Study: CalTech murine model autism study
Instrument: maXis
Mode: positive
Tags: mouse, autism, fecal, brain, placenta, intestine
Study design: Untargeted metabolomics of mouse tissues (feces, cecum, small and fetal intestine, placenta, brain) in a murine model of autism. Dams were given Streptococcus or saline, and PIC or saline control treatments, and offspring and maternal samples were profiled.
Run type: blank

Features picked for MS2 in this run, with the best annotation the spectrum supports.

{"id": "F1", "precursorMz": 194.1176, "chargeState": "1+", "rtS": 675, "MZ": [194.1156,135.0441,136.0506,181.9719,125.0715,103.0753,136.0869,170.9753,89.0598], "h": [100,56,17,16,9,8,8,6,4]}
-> Composition C11H16NO2+; not identified further. Confidence 0.99.
Peaks:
- 103.0753: C5H11O2+
- 135.0441: C8H7O2+
- 194.1156: C11H16NO2+ precursor

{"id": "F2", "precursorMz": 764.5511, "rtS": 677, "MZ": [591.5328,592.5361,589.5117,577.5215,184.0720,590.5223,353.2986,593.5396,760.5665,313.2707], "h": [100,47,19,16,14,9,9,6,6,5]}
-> Unknown.

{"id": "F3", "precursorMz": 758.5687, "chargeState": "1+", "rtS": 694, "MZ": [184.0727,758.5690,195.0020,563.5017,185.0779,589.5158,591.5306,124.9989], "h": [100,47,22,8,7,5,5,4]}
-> [M+H]+ of PC 34:2, C42H80NO8P (rule-based lipid annotation).
Peaks:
- 124.9989: C2H6O4P+
- 184.0727: C5H15NO4P+
- 563.5017: C36H67O4+
- 589.5158: C38H69O4+
- 591.5306: C38H71O4+
- 758.5690: C42H81NO8P+ precursor

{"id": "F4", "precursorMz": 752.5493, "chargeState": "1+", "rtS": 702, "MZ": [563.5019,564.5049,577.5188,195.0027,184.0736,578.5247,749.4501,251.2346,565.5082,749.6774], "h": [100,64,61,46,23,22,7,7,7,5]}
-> Composition C39H79NO10P+; not identified further. Class: Glycerophospholipids. Confidence 0.97.
Peaks:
- 184.0736: C5H15NO4P+
- 251.2346: C17H31O+
- 563.5019: C36H67O4+
- 577.5188: C37H69O4+

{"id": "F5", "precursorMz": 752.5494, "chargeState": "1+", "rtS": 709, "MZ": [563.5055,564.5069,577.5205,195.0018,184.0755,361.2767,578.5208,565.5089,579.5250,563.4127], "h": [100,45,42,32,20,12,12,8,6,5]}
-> Composition C39H79NO10P+; not identified further. Confidence 0.97.
Peaks:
- 184.0755: C12H10NO+
- 563.5055: C36H67O4+
- 577.5205: C37H69O4+

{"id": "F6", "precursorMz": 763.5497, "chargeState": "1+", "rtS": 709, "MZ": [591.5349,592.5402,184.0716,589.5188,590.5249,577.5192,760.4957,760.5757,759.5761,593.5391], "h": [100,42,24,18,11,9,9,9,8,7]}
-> Likely formula C41H79O10P ([M+H]+, ion C41H80O10P+). Confidence 0.96.
Peaks:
- 577.5192: C37H69O4+
- 589.5188: C38H69O4+
- 591.5349: C38H71O4+

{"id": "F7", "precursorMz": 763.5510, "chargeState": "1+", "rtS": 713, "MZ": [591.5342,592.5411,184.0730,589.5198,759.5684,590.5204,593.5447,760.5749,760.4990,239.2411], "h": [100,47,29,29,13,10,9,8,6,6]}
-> Likely formula C41H79O10P ([M+H]+, ion C41H80O10P+). Class: Glycerophospholipids. Confidence 0.96.
Peaks:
- 589.5198: C38H69O4+
- 591.5342: C38H71O4+

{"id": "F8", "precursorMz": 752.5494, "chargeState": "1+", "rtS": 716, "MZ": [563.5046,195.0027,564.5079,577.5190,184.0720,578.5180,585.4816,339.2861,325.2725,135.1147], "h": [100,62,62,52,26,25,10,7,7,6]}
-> Composition C39H79NO10P+; not identified further. Confidence 0.97.
Peaks:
- 184.0720: C5H15NO4P+
- 325.2725: C20H37O3+
- 339.2861: C21H39O3+
- 563.5046: C36H67O4+
- 564.5079: C32H71NO4P+
- 577.5190: C37H69O4+

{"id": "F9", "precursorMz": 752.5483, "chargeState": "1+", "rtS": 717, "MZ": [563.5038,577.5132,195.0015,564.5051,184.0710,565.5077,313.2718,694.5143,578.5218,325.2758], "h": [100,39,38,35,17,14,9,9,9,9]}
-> Best ion formula, uncertain: C39H79NO10P+.
Peaks:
- 313.2718: C19H37O3+
- 563.5038: C36H67O4+
- 578.5218: C33H73NO4P+

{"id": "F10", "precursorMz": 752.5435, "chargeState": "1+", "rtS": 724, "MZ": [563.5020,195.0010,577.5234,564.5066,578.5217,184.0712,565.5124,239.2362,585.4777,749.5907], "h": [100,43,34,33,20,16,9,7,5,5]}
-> Composition C39H79NO10P+; not identified further. Class: Glycerophospholipids. Confidence 0.97.
Peaks:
- 239.2362: C16H31O+
- 563.5020: C36H67O4+
- 578.5217: C33H73NO4P+

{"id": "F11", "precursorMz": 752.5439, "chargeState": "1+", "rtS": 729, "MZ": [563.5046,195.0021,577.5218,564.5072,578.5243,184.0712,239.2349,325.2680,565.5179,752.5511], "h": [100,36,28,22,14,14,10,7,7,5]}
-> Composition C39H79NO10P+; not identified further. Confidence 0.97.
Peaks:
- 239.2349: C16H31O+
- 563.5046: C36H67O4+
- 565.5179: C36H69O4+
- 577.5218: C37H69O4+
- 578.5243: C33H73NO4P+

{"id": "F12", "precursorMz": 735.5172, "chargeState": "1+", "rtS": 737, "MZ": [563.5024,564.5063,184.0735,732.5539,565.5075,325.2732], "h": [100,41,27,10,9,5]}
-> Likely formula C39H75O10P ([M+H]+, ion C39H76O10P+). Class: Glycerophospholipids. Confidence 0.95.
Peaks:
- 325.2732: C20H37O3+
- 563.5024: C36H67O4+
